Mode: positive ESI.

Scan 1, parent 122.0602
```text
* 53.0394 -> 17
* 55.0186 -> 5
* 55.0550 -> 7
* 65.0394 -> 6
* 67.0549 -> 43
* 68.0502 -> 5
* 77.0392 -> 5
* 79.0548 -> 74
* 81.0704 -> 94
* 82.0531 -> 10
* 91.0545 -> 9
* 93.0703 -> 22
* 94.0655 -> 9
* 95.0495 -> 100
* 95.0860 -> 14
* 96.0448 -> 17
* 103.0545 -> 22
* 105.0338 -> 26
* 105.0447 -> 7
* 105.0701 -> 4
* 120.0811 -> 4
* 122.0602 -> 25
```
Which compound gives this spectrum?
Fragments: 95.0495 C6H7O+, 79.0548 C6H7+, 67.0549 C5H7+. Composition C7H8NO+; not identified further. (p = 1.00). It comes off at 0.2 min.
Ranked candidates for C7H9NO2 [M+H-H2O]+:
  Gabaculine, NC1C=CC=C(C(=O)O)C1: 0.22
  4-[amino(hydroxy)methyl]phenol, NC(O)c1ccc(O)cc1: 0.10
  other: 0.68

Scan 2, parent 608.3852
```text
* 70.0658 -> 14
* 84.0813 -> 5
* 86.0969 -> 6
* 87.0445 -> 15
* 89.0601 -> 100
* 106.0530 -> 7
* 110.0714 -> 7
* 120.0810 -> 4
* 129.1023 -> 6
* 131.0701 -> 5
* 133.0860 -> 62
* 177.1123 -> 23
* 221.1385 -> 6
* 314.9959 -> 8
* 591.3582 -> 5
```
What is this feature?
Peaks explained: 591.3582 C26H55O14+, 221.1385 C10H21O5+, 177.1123 C8H17O4+, 133.0860 C6H13O3+, 89.0601 C4H9O2+, 87.0445 C4H7O2+. Composition C26H58NO14+; not identified further. Class: Organooxygen compounds. (p = 0.99). It comes off at 2.3 min.

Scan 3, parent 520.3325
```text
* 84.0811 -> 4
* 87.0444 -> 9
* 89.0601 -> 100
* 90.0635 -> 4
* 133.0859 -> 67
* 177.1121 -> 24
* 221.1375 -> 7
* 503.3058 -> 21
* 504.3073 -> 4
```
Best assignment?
Main product ions: 133.0859 C6H13O3+, 89.0601 C4H9O2+. Putatively undecaethylene glycol (C22H46O12, [M+NH4]+): C(COCCOCCOCCOCCOCCOCCO)OCCOCCOCCOCCO. Class: Organic oxygen compounds > Organooxygen compounds. It comes off at 2.2 min.

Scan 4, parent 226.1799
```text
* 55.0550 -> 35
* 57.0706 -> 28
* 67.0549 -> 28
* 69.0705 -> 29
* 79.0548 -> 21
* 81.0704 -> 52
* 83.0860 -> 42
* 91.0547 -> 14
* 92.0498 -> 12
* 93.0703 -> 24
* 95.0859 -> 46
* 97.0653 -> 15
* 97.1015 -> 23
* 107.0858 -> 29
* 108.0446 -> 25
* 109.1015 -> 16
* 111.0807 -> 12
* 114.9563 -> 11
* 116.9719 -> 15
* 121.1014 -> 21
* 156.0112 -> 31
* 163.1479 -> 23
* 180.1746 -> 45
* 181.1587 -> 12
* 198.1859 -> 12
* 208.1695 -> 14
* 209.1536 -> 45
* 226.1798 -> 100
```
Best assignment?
Main product ions: 209.1536 C13H21O2+, 95.0859 C7H11+, 81.0704 C6H9+. Composition C13H24NO2+; not identified further. (p = 1.00). It comes off at 2.5 min.

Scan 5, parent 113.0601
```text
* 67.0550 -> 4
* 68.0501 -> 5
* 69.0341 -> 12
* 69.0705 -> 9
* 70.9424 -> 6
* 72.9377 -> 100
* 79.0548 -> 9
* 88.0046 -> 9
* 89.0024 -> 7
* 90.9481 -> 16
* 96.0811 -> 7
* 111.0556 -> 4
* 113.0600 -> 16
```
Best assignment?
No annotation. It comes off at 0.9 min.

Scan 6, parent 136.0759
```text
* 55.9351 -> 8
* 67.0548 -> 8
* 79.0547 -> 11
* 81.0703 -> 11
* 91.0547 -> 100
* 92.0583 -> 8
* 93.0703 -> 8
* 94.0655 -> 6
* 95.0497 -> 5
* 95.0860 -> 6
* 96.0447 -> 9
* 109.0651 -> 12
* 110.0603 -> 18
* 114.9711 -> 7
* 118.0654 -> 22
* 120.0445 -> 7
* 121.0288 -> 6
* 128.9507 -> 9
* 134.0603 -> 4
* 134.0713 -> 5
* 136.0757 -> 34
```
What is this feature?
Peaks explained: 118.0654 C8H8N+, 91.0547 C7H7+. Composition C8H10NO+; not identified further. (p = 1.00). It comes off at 2.4 min.

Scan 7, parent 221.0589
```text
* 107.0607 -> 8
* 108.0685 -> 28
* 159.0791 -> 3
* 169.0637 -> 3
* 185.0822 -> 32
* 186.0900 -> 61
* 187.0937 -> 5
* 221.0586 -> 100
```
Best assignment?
Fragments: 185.0822 C10H9N4+, 107.0607 C6H7N2+. C10H10ClN4+; most likely C10H9ClN4 as [M+H]+. No structure assigned. (p = 0.97). It comes off at 2.3 min.
Ranked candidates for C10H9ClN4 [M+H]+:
  4-N-(6-chloropyridazin-3-yl)benzene-1,4-diamine, Nc1ccc(Nc2ccc(Cl)nn2)cc1: 0.15
  4-N-(5-chloropyrimidin-2-yl)benzene-1,4-diamine, Nc1ccc(Nc2ncc(Cl)cn2)cc1: 0.04
  Nc1ccc(Nc2nccc(Cl)n2)cc1 (in silico): 0.03
  other: 0.78

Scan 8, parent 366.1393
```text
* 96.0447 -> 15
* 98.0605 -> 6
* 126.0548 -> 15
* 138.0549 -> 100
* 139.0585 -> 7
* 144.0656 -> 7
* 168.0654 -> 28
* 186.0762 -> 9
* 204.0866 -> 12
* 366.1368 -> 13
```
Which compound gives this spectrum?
Main product ions: 168.0654 C8H10NO3+, 138.0549 C7H8NO2+, 126.0548 C6H8NO2+. Gal.beta.1-4GlcNAc, CC(=O)NC1C(O)OC(CO)C(OC2OC(CO)C(O)C(O)C2O)C1O or a close isomer (C14H25NO11, [M+H-H2O]+). Class: Organooxygen compounds. (p = 0.95). It comes off at 2.6 min.
Ranked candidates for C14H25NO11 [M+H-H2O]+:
  Gal.beta.1-4GlcNAc, CC(=O)NC1C(O)OC(CO)C(OC2OC(CO)C(O)C(O)C2O)C1O: 0.32
  Glycan Lacto-N-biose, CC(=O)NC1C(O)OC(CO)C(O)C1OC1OC(CO)C(O)C(O)C1O: 0.06
  other: 0.62

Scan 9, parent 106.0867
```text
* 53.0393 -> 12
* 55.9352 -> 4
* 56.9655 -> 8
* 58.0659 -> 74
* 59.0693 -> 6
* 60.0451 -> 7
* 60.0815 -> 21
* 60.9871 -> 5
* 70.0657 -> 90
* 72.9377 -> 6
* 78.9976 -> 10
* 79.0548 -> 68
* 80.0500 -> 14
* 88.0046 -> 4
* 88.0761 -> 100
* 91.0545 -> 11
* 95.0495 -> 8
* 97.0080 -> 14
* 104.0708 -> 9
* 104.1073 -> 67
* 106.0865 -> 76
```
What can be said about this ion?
Peaks explained: 88.0761 C4H10NO+, 70.0657 C4H8N+, 60.0815 C3H10N+, 60.0451 C2H6NO+, 58.0659 C3H8N+, 53.0393 C4H5+. Composition C4H12NO2+; not identified further. (p = 1.00). It comes off at 0.3 min.

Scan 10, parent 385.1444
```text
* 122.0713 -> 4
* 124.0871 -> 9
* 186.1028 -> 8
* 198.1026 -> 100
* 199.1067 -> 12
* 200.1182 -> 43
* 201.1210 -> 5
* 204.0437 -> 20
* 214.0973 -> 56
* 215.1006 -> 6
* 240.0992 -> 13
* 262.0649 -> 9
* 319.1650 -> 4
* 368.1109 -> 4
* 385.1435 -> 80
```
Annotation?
Peaks explained: 262.0649 C12H12N3O2S+, 214.0973 C12H12N3O+, 200.1182 C12H14N3+, 186.1028 C11H12N3+, 124.0871 C6H10N3+, 122.0713 C6H8N3+. C18H21N6O2S+; most likely C18H20N6O2S as [M+H]+. No structure assigned. Class: Benzene and substituted derivatives. (p = 0.96). It comes off at 2.5 min.
Ranked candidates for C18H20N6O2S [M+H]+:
  Cc1cc(C)nc(Nc2ccc(S(=O)(=O)Nc3nc(C)cc(C)n3)cc2)n1 (in silico): 0.23
  other: 0.77

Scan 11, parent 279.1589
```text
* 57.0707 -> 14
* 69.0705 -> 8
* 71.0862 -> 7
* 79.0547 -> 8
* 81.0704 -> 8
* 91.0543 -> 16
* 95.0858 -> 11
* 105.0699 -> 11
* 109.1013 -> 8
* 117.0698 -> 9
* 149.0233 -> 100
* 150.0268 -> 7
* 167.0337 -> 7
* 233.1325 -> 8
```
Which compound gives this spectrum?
Main product ions: 149.0233 C8H5O3+, 95.0858 C7H11+, 91.0543 C7H7+, 57.0707 C4H9+. C16H23O4+; most likely C16H22O4 as [M+H]+. No structure assigned. Class: Benzene and substituted derivatives. (p = 1.00). It comes off at 0.1 min.
Ranked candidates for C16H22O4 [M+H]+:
  Dibutyl phthalate, CCCCOC(=O)c1ccccc1C(=O)OCCCC: 0.30
  MEHP, CCCCC(CC)COC(=O)c1ccccc1C(=O)O: 0.10
  Octyl hydrogen phthalate, CCCCCCCCOC(=O)c1ccccc1C(=O)O: 0.07
  Diisobutyl phthalate, CC(C)COC(=O)c1ccccc1C(=O)OCC(C)C: 0.05
  Di-tert-butyl phthalate, CC(C)(C)OC(=O)c1ccccc1C(=O)OC(C)(C)C: 0.03
  other: 0.45

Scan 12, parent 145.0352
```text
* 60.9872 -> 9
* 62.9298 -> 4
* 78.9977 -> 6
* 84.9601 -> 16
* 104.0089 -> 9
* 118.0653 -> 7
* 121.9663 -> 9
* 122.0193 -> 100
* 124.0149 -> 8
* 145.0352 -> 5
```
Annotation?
Unknown. It comes off at 2.2 min.

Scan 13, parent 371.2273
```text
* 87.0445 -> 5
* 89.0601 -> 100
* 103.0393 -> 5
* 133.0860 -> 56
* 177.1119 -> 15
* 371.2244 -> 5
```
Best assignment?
Fragments: 177.1119 C8H17O4+, 133.0860 C6H13O3+, 103.0393 C4H7O3+, 89.0601 C4H9O2+, 87.0445 C4H7O2+. [M+H]+ of C16H34O9: Octaethylene glycol, OCCOCCOCCOCCOCCOCCOCCOCCO. Class: Organooxygen compounds. (p = 0.90). It comes off at 2.2 min.
Ranked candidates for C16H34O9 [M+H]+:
  Octaethylene glycol, OCCOCCOCCOCCOCCOCCOCCOCCO: 0.90
  other: 0.10

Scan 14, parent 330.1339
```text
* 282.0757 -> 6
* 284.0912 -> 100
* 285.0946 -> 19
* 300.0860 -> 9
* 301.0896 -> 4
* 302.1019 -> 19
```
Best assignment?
Main product ions: 302.1019 C16H16NO5+, 300.0860 C16H14NO5+, 284.0912 C16H14NO4+. C18H20NO5+; most likely C18H19NO5 as [M+H]+. No structure assigned. (p = 0.95). It comes off at 2.5 min.

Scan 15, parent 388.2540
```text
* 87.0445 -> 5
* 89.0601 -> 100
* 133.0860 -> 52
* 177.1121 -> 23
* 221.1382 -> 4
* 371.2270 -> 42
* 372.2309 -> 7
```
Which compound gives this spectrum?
Assigned ions: 371.2270 C16H35O9+, 133.0860 C6H13O3+, 89.0601 C4H9O2+. [M+NH4]+ of C16H34O9: Octaethylene glycol, OCCOCCOCCOCCOCCOCCOCCOCCO. Class: Organooxygen compounds. (p = 0.91). It comes off at 2.2 min.
Ranked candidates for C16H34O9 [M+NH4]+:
  Octaethylene glycol, OCCOCCOCCOCCOCCOCCOCCOCCO: 0.91
  other: 0.09

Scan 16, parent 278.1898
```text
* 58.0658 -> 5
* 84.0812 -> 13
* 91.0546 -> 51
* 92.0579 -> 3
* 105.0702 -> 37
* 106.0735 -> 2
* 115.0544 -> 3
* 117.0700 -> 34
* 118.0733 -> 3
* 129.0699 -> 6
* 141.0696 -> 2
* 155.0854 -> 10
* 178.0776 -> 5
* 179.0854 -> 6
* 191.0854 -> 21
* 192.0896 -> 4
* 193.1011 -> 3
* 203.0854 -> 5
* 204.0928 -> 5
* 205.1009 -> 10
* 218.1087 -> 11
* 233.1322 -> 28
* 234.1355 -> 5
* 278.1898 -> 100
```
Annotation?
Composition C20H24N+; not identified further. Class: Dibenzocycloheptenes. (p = 1.00). It comes off at 2.5 min.

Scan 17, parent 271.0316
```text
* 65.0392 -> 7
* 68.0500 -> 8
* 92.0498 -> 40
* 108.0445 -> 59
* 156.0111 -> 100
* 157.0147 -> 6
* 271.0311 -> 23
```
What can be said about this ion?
Peaks explained: 156.0111 C6H6NO2S+, 108.0445 C6H6NO+, 92.0498 C6H6N+, 65.0392 C5H5+. Putatively sulfamethizole (C9H10N4O2S2, [M+H]+): n1nc(C)sc1NS(=O)(=O)c1ccc(N)cc1. Class: Benzenoids / Benzene and substituted derivatives. It comes off at 2.2 min.

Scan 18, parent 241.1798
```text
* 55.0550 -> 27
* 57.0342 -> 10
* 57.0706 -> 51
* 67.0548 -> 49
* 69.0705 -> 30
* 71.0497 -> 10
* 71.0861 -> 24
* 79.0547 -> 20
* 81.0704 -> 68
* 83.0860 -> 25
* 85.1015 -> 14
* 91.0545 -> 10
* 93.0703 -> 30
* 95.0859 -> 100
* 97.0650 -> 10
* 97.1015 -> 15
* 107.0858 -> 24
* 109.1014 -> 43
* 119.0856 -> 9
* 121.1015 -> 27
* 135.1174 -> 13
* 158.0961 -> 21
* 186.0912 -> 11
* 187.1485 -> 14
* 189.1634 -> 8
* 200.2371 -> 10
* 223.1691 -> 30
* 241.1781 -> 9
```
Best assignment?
Fragment formulas: 95.0859 C7H11+, 81.0704 C6H9+. Composition C14H25O3+; not identified further. (p = 1.00). It comes off at 2.7 min.
Ranked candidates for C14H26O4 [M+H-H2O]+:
  Tetradecanedioic acid, O=C(O)CCCCCCCCCCCCC(=O)O: 0.18
  other: 0.82

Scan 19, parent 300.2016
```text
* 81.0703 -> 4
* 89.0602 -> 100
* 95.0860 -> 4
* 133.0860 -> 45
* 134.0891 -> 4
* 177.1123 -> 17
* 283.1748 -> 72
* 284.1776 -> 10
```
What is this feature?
Assigned ions: 283.1748 C12H27O7+, 89.0602 C4H9O2+. [M+NH4]+ of C12H26O7: Hexaethylene glycol, OCCOCCOCCOCCOCCOCCO. Class: Organooxygen compounds. (p = 0.92). It comes off at 2.1 min.
Ranked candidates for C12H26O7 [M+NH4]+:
  Hexaethylene glycol, OCCOCCOCCOCCOCCOCCO: 0.92
  other: 0.08

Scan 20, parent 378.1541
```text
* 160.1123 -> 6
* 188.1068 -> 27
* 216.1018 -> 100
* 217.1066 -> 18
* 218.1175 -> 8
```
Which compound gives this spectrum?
Assigned ions: 218.1175 C13H16NO2+, 216.1018 C13H14NO2+, 188.1068 C12H14NO+, 160.1123 C11H14N+. Composition C19H24NO7+; not identified further. (p = 0.98). It comes off at 2.5 min.

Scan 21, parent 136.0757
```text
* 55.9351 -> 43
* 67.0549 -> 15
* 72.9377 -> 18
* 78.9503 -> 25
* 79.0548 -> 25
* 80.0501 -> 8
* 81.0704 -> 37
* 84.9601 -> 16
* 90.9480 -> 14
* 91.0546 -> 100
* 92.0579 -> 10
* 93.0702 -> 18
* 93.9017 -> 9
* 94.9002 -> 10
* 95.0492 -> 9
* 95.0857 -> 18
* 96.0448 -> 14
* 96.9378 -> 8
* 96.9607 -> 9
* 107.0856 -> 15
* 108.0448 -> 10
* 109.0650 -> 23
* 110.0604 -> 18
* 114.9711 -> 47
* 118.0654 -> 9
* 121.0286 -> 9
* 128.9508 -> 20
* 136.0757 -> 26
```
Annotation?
Peaks explained: 109.0650 C7H9O+, 91.0546 C7H7+, 81.0704 C6H9+, 79.0548 C6H7+. Composition C8H10NO+; not identified further. (p = 0.96). It comes off at 0.2 min.

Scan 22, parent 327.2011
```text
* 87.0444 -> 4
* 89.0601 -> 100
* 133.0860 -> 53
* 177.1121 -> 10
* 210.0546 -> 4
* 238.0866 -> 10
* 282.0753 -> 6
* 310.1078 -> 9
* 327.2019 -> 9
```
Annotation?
Assigned ions: 177.1121 C8H17O4+, 133.0860 C6H13O3+, 89.0601 C4H9O2+, 87.0444 C4H7O2+. [M+H]+ of C14H30O8: heptaethylene glycol, OCCOCCOCCOCCOCCOCCOCCO. Class: Organooxygen compounds. (p = 0.96). It comes off at 2.1 min.
Ranked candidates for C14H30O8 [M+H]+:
  heptaethylene glycol, OCCOCCOCCOCCOCCOCCOCCO: 0.96
  other: 0.04

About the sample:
Sample origin: Mus musculus
Mass spectrometer: Q Exactive
Run type: standard
Method: C8 column, positive mode, Q Exactive
Study: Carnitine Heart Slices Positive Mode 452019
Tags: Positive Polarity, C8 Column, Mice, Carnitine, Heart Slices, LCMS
